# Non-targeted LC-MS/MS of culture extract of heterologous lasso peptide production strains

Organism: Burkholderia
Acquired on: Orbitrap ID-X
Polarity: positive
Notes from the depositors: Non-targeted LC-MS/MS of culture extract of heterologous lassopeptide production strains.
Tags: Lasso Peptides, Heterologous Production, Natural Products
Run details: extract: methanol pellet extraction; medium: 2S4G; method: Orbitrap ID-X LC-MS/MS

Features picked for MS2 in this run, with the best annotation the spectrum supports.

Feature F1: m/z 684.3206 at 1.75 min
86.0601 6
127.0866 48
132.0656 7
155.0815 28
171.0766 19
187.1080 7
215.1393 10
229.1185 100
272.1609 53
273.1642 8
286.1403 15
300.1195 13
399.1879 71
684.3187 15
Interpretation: Fragments: 399.1879 C17H27N4O7+, 229.1185 C10H17N2O4+. Likely formula C29H45N7O12 ([M+H]+, ion C29H46N7O12+). Confidence 0.94.

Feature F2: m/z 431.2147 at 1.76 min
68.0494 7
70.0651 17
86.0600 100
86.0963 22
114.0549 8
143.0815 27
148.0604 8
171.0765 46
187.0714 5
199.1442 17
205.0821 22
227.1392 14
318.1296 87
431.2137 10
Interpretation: Assigned ions: 318.1296 C12H20N3O7+, 171.0765 C7H11N2O3+, 143.0815 C6H11N2O2+, 86.0600 C4H8NO+. Likely formula C18H30N4O8 ([M+H]+, ion C18H31N4O8+). Confidence 0.99.
Structure candidates for C18H30N4O8 [M+H]+, most likely first: CCC(C)C(N)C(=O)N1CC(O)CC1C(=O)NCC(=O)NC(CCC(=O)O)C(=O)O (in silico) (0.15); CC(C)CC(N)C(=O)N1CC(O)CC1C(=O)NCC(=O)NC(CCC(=O)O)C(=O)O (in silico) (0.04); other (0.81)

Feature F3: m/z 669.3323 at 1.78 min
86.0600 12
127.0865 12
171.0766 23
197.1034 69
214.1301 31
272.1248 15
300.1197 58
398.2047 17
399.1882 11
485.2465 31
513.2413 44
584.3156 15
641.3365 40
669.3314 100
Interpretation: Main product ions: 641.3365 C35H42FN8O3+, 513.2413 C29H30FN6O2+, 300.1197 C13H14N7O2+, 197.1034 C8H13N4O2+. Level 4: C36H42FN8O4+.

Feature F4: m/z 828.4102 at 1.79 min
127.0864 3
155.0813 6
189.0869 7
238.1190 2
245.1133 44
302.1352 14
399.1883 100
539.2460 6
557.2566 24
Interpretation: Unassigned.

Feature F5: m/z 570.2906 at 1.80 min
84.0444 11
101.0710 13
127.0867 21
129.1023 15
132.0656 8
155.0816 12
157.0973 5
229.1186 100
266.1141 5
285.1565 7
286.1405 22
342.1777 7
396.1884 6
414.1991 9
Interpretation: Main product ions: 229.1186 C10H17N2O4+, 127.0867 C6H11N2O+. Likely formula C24H39N7O9 ([M+H]+, ion C24H40N7O9+). Confidence 0.99.

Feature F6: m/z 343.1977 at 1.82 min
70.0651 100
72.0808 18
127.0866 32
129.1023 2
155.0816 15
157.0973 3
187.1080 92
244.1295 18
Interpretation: Fragment formulas: 187.1080 C8H15N2O3+, 127.0866 C6H11N2O+, 70.0651 C4H8N+. Likely formula C15H26N4O5 ([M+H]+, ion C15H27N4O5+). Confidence 1.00.
Structure candidates for C15H26N4O5 [M+H]+, most likely first: CC(NC(=O)C1CCCN1C(=O)CNC(=O)C(N)C(C)C)C(=O)O (in silico) (0.23); other (0.77)

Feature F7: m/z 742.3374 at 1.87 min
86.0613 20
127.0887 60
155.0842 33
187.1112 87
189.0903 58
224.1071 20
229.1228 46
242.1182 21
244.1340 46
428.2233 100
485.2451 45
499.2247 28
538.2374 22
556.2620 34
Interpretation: Not annotated.

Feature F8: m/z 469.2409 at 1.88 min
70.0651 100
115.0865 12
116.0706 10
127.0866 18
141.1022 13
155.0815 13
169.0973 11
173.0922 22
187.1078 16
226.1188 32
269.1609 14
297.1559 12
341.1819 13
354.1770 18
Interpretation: Assigned ions: 354.1770 C15H24N5O5+, 226.1188 C10H16N3O3+, 187.1078 C8H15N2O3+, 173.0922 C7H13N2O3+, 127.0866 C6H11N2O+, 70.0651 C4H8N+. Likely formula C20H32N6O7 ([M+H]+, ion C20H33N6O7+). Likely class: Polypeptides. Confidence 0.97.

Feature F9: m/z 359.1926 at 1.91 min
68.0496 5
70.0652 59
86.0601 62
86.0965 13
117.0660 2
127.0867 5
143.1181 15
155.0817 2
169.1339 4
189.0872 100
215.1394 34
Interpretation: Peaks explained: 189.0872 C7H13N2O4+, 86.0601 C4H8NO+, 70.0652 C4H8N+. Likely formula C15H26N4O6 ([M+H]+, ion C15H27N4O6+). Confidence 0.95.
Structure candidates for C15H26N4O6 [M+H]+, most likely first: CC(C)CC(NC(=O)CN)C(=O)N1CC(O)CC1C(=O)NCC(=O)O (in silico) (0.10); CCC(C)C(NC(=O)CN)C(=O)N1CC(O)CC1C(=O)NCC(=O)O (in silico) (0.04); other (0.86)

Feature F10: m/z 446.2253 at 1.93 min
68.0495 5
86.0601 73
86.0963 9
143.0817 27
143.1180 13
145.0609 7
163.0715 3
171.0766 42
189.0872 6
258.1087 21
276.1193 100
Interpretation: Main product ions: 276.1193 C10H18N3O6+, 171.0766 C7H11N2O3+, 86.0601 C4H8NO+. Likely formula C18H31N5O8 ([M+H]+, ion C18H32N5O8+). Confidence 0.99.
Structure candidates for C18H31N5O8 [M+H]+, most likely first: CC(C)CC(NC(=O)CN)C(=O)N1CC(O)CC1C(=O)NCC(=O)NC(CO)C(=O)O (in silico) (0.07); CCC(C)C(NC(=O)CN)C(=O)N1CC(O)CC1C(=O)NCC(=O)NC(CO)C(=O)O (in silico) (0.04); other (0.89)

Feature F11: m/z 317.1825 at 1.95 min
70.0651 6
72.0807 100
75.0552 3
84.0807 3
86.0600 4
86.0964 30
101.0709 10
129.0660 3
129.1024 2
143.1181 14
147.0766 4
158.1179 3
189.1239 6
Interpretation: Likely formula C13H24N4O5 ([M+H]+, ion C13H25N4O5+). Confidence 0.95.

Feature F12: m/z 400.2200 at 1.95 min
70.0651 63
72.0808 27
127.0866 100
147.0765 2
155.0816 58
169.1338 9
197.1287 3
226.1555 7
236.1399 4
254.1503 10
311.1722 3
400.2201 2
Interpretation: Assigned ions: 155.0816 C7H11N2O2+, 127.0866 C6H11N2O+, 72.0808 C4H10N+, 70.0651 C4H8N+. Likely formula C17H29N5O6 ([M+H]+, ion C17H30N5O6+). Likely class: Polypeptides. Confidence 1.00.
Structure candidates for C17H29N5O6 [M+H]+, most likely first: CC(NC(=O)CNC(=O)C(NC(=O)C1CCCN1C(=O)CN)C(C)C)C(=O)O (in silico) (0.15); CC(C)C(NC(=O)C1CCCN1C(=O)CN)C(=O)NC(CCC(N)=O)C(=O)O (in silico) (0.03); other (0.82)

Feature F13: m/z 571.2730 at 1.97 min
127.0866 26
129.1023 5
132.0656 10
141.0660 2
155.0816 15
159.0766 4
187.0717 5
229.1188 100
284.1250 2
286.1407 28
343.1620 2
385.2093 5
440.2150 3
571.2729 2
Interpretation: Fragments: 385.2093 C17H29N4O6+, 286.1407 C12H20N3O5+, 155.0816 C7H11N2O2+, 132.0656 C5H10NO3+, 129.1023 C6H13N2O+, 127.0866 C6H11N2O+. Likely formula C24H38N6O10 ([M+H]+, ion C24H39N6O10+). Likely class: Polypeptides. Confidence 0.96.

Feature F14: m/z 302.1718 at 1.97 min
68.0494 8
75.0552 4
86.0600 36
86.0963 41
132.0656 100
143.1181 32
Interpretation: Fragment formulas: 132.0656 C5H10NO3+, 86.0963 C5H12N+. Likely formula C13H23N3O5 ([M+H]+, ion C13H24N3O5+). Confidence 0.99.
Structure candidates for C13H23N3O5 [M+H]+, most likely first: CC(C)CC(NC(=O)CN)C(=O)N1CC(O)CC1C(=O)O (0.27); CCC(C)C(NC(=O)CN)C(=O)N1CC(O)CC1C(=O)O (in silico) (0.06); other (0.67)

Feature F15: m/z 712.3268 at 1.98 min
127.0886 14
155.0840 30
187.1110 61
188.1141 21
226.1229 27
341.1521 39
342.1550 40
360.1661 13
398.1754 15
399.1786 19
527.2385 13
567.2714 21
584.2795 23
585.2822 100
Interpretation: Unassigned.

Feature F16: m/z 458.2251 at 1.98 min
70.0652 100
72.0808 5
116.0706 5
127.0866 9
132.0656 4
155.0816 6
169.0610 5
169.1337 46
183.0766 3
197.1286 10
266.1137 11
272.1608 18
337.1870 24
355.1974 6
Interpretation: Fragments: 272.1608 C12H22N3O4+, 169.1337 C9H17N2O+, 70.0652 C4H8N+. Likely formula C19H31N5O8 ([M+H]+, ion C19H32N5O8+). Likely class: Polypeptides. Confidence 0.99.
Structure candidates for C19H31N5O8 [M+H]+, most likely first: CC(C)C(NC(=O)C1CCCN1C(=O)CNC(=O)C(N)CCC(=O)O)C(=O)NCC(=O)O (in silico) (0.15); CC(C)C(NC(=O)C1CCCN1C(=O)C(CCC(=O)O)NC(=O)CN)C(=O)NCC(=O)O (in silico) (0.03); other (0.82)

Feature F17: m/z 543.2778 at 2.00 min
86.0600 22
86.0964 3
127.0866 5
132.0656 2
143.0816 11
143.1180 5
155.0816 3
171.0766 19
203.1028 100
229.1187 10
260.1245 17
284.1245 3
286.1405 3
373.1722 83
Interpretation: Likely formula C23H38N6O9 ([M+H]+, ion C23H39N6O9+). Confidence 0.92.

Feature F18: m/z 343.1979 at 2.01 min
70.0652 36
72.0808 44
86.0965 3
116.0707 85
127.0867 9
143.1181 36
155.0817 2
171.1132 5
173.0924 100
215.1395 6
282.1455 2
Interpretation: Main product ions: 173.0924 C7H13N2O3+, 143.1181 C7H15N2O+, 127.0867 C6H11N2O+, 116.0707 C5H10NO2+, 72.0808 C4H10N+, 70.0652 C4H8N+. Likely formula C15H26N4O5 ([M+H]+, ion C15H27N4O5+). Confidence 0.95.

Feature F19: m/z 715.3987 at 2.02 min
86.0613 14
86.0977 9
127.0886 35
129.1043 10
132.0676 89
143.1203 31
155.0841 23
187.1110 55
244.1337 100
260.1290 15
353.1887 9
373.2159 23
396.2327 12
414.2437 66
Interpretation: No confident match or formula.

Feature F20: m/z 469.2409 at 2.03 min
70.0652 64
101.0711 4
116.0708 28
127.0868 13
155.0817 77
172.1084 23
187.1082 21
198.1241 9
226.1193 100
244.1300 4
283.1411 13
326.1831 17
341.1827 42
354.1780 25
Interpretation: Likely formula C20H32N6O7 ([M+H]+, ion C20H33N6O7+). Confidence 0.94.
